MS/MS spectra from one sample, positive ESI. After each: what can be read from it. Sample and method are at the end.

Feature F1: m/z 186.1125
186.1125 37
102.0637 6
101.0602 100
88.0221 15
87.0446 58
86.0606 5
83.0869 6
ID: Composition C9H16NO3+; not identified further. Confidence 0.99. RT 306 s.
Fragment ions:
- 186.1125 = precursor
- 101.0602 = C5H9O2+
- 87.0446 = C4H7O2+
- 86.0606 = C4H8NO+

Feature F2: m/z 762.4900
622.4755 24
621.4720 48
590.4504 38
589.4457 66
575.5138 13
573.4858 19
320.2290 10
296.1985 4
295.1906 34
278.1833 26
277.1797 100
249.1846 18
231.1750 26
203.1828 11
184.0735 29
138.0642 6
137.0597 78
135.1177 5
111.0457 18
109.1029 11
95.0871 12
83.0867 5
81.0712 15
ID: No annotation. RT 311 s.

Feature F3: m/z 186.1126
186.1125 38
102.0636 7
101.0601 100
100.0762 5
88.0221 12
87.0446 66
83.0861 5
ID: Composition C9H16NO3+; not identified further. Possibly formed in the source. Confidence 0.99. RT 312 s.
Fragment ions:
- 186.1125 = precursor
- 101.0601 = C5H9O2+
- 100.0762 = C5H10NO+
- 87.0446 = C4H7O2+
- 83.0861 = C6H11+

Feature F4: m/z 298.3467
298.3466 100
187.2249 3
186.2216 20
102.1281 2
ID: Composition C20H44N+; not identified further. Confidence 0.97. RT 314 s.
Fragment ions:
- 298.3466 = precursor
- 186.2216 = C12H28N+
- 102.1281 = C6H16N+

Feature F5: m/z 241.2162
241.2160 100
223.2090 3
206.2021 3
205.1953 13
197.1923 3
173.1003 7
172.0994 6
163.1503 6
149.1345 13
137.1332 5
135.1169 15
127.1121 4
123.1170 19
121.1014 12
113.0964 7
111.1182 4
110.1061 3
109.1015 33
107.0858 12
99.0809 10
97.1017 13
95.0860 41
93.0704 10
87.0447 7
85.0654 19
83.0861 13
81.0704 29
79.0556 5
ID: Composition C15H29O2+; not identified further. Confidence 1.00. RT 318 s.
Fragment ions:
- 241.2160 = precursor
- 205.1953 = C15H25+
- 137.1332 = C10H17+
- 127.1121 = C8H15O+
- 123.1170 = C9H15+
- 121.1014 = C9H13+
- 113.0964 = C7H13O+
- 111.1182 = C8H15+
- 109.1015 = C8H13+
- 107.0858 = C8H11+
- 99.0809 = C6H11O+
- 97.1017 = C7H13+
- 95.0860 = C7H11+
- 93.0704 = C7H9+
- 87.0447 = C4H7O2+
- 85.0654 = C5H9O+
- 83.0861 = C6H11+
- 81.0704 = C6H9+
- 79.0556 = C6H7+

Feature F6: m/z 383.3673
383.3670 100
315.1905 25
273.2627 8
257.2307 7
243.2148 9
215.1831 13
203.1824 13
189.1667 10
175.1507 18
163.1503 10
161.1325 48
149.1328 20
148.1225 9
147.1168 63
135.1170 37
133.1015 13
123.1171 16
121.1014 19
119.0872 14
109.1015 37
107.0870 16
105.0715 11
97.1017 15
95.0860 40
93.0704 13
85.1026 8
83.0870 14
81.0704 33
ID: Composition C28H47+; not identified further. Confidence 1.00. RT 319 s.
Possible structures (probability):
- 26% Campesterol, CC(C)C(C)CCC(C)C1CCC2C3CC=C4CC(O)CCC4(C)C3CCC12C as [M+H-H2O]+
- 4% 6alpha-hydroxycampestanol, CC(C)C(C)CCC(C)C1CCC2C3CC(O)C4CC(O)CCC4(C)C3CCC12C as [M+H-2H2O]+
- 70% something else
Fragment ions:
- 383.3670 = precursor
- 161.1325 = C12H17+
- 149.1328 = C11H17+
- 147.1168 = C11H15+
- 135.1170 = C10H15+
- 133.1015 = C10H13+
- 123.1171 = C9H15+
- 121.1014 = C9H13+
- 109.1015 = C8H13+
- 107.0870 = C8H11+
- 97.1017 = C7H13+
- 95.0860 = C7H11+
- 93.0704 = C7H9+
- 85.1026 = C6H13+
- 81.0704 = C6H9+

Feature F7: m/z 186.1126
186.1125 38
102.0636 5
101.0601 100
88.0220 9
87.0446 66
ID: Composition C9H16NO3+; not identified further. Possibly formed in the source. Confidence 0.99. RT 319 s.
Fragment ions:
- 186.1125 = precursor
- 101.0601 = C5H9O2+
- 87.0446 = C4H7O2+

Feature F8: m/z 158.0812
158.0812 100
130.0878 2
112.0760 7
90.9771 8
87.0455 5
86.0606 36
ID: Composition C7H12NO3+; not identified further. Confidence 1.00. RT 320 s.
Fragment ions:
- 158.0812 = precursor
- 130.0878 = C6H12NO2+
- 112.0760 = C6H10NO+
- 86.0606 = C4H8NO+

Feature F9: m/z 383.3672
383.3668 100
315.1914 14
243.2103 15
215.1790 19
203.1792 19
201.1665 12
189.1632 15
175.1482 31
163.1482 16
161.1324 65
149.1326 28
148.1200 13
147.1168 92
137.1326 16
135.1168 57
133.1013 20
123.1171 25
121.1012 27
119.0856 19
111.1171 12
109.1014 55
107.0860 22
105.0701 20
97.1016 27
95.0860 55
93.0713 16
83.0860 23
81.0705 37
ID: Composition C28H47+; not identified further. Likely class: Steroids and steroid derivatives. Confidence 1.00. RT 325 s.
Possible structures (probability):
- 26% Campesterol, CC(C)C(C)CCC(C)C1CCC2C3CC=C4CC(O)CCC4(C)C3CCC12C as [M+H-H2O]+
- 4% 6alpha-hydroxycampestanol, CC(C)C(C)CCC(C)C1CCC2C3CC(O)C4CC(O)CCC4(C)C3CCC12C as [M+H-2H2O]+
- 70% something else
Fragment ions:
- 383.3668 = precursor
- 175.1482 = C13H19+
- 163.1482 = C12H19+
- 161.1324 = C12H17+
- 149.1326 = C11H17+
- 147.1168 = C11H15+
- 137.1326 = C10H17+
- 135.1168 = C10H15+
- 133.1013 = C10H13+
- 123.1171 = C9H15+
- 121.1012 = C9H13+
- 119.0856 = C9H11+
- 111.1171 = C8H15+
- 109.1014 = C8H13+
- 107.0860 = C8H11+
- 105.0701 = C8H9+
- 97.1016 = C7H13+
- 95.0860 = C7H11+
- 93.0713 = C7H9+
- 83.0860 = C6H11+
- 81.0705 = C6H9+

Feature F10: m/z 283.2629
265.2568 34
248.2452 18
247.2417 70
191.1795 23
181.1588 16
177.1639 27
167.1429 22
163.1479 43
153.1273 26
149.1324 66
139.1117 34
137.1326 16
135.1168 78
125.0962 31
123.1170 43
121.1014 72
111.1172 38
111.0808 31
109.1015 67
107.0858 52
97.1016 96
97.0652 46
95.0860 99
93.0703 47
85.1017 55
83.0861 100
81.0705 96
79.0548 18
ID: Tentative: FA 18:1 (C18H34O2, [M+H]+). RT 326 s.
Fragment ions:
- 167.1429 = C11H19O+
- 149.1324 = C11H17+
- 139.1117 = C9H15O+
- 137.1326 = C10H17+
- 135.1168 = C10H15+
- 125.0962 = C8H13O+
- 123.1170 = C9H15+
- 121.1014 = C9H13+
- 111.1172 = C8H15+
- 111.0808 = C7H11O+
- 109.1015 = C8H13+
- 107.0858 = C8H11+
- 97.1016 = C7H13+
- 97.0652 = C6H9O+
- 95.0860 = C7H11+
- 93.0703 = C7H9+
- 85.1017 = C6H13+
- 83.0861 = C6H11+
- 81.0705 = C6H9+
- 79.0548 = C6H7+

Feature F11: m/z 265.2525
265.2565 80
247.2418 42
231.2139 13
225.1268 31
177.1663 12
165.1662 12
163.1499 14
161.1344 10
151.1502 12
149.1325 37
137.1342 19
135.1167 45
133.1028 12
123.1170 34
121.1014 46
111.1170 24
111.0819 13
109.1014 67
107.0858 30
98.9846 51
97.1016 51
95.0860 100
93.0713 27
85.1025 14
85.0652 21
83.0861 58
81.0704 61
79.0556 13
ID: Unassigned. RT 329 s.

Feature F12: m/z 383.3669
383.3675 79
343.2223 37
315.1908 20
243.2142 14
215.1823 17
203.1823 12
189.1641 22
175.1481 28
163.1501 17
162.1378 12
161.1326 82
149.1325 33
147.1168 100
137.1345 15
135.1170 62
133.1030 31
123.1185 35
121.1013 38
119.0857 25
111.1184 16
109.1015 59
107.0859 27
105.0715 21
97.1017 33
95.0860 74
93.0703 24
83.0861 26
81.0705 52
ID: Composition C28H47+; not identified further. Likely class: Steroids and steroid derivatives. Confidence 1.00. RT 331 s.
Possible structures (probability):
- 26% Campesterol, CC(C)C(C)CCC(C)C1CCC2C3CC=C4CC(O)CCC4(C)C3CCC12C as [M+H-H2O]+
- 4% 6alpha-hydroxycampestanol, CC(C)C(C)CCC(C)C1CCC2C3CC(O)C4CC(O)CCC4(C)C3CCC12C as [M+H-2H2O]+
- 70% something else
Fragment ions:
- 383.3675 = precursor
- 189.1641 = C14H21+
- 175.1481 = C13H19+
- 161.1326 = C12H17+
- 149.1325 = C11H17+
- 147.1168 = C11H15+
- 135.1170 = C10H15+
- 121.1013 = C9H13+
- 119.0857 = C9H11+
- 109.1015 = C8H13+
- 107.0859 = C8H11+
- 97.1017 = C7H13+
- 95.0860 = C7H11+
- 93.0703 = C7H9+
- 83.0861 = C6H11+
- 81.0705 = C6H9+

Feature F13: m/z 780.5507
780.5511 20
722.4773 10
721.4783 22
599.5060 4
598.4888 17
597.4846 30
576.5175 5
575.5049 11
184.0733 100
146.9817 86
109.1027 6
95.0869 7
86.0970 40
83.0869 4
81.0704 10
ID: Composition C42H80NNaO8P+; not identified further. Likely class: Glycerophospholipids. Confidence 0.99. RT 332 s.
Fragment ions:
- 780.5511 = precursor
- 722.4773 = C38H70NNaO8P+
- 721.4783 = C39H71NaO8P+
- 576.5175 = C40H66NO+
- 146.9817 = C2H5NaO4P+
- 95.0869 = C7H11+
- 86.0970 = C5H12N+
- 81.0704 = C6H9+

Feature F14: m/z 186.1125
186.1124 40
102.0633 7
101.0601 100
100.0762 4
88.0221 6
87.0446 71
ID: Composition C9H16NO3+; not identified further. Confidence 0.99. RT 332 s.
Fragment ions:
- 186.1124 = precursor
- 101.0601 = C5H9O2+
- 100.0762 = C5H10NO+
- 87.0446 = C4H7O2+

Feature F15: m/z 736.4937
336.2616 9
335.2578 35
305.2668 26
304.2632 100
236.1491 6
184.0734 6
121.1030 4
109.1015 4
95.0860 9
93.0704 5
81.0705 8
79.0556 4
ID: Composition C41H71NO8P+; not identified further. Confidence 0.96. RT 334 s.
Fragment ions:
- 184.0734 = C5H15NO4P+
- 109.1015 = C8H13+
- 95.0860 = C7H11+
- 93.0704 = C7H9+
- 81.0705 = C6H9+

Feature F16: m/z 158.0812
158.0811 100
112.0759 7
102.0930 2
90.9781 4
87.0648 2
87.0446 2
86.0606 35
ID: Composition C7H12NO3+; not identified further. Confidence 1.00. RT 335 s.
Fragment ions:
- 158.0811 = precursor
- 112.0759 = C6H10NO+
- 87.0446 = C4H7O2+
- 86.0606 = C4H8NO+

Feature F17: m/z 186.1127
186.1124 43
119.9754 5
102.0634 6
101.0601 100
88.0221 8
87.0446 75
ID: Composition C9H16NO3+; not identified further. Confidence 0.99. RT 338 s.
Fragment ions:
- 186.1124 = precursor
- 101.0601 = C5H9O2+
- 87.0446 = C4H7O2+

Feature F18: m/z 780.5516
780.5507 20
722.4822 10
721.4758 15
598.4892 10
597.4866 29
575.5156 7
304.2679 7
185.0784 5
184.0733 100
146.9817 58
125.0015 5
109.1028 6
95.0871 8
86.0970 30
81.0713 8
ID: Composition C42H80NNaO8P+; not identified further. Confidence 0.99. RT 343 s.
Fragment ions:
- 780.5507 = precursor
- 146.9817 = C2H5NaO4P+
- 86.0970 = C5H12N+

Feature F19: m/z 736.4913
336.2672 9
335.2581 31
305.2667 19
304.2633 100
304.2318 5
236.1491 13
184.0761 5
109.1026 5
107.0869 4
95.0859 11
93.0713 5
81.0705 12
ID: Composition C41H71NO8P+; not identified further. Likely class: Glycerophospholipids. Confidence 1.00. RT 344 s.
Fragment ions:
- 336.2672 = C17H39NO3P+
- 335.2581 = C21H35O3+
- 184.0761 = C12H10NO+
- 109.1026 = C8H13+
- 107.0869 = C8H11+
- 95.0859 = C7H11+
- 93.0713 = C7H9+
- 81.0705 = C6H9+

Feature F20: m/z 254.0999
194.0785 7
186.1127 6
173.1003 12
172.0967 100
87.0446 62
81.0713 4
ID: Likely formula C10H17NO5 ([M+Na]+, ion C10H17NNaO5+). Another ion of the same compound would help confirm this. Confidence 0.91. RT 349 s.
Fragment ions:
- 186.1127 = C9H16NO3+
- 172.0967 = C8H14NO3+
- 87.0446 = C4H7O2+

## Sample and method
Organism: Zea mays
MS platform: Q-Exactive
Sample: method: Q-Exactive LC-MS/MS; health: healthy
Title: 3D-Maize I
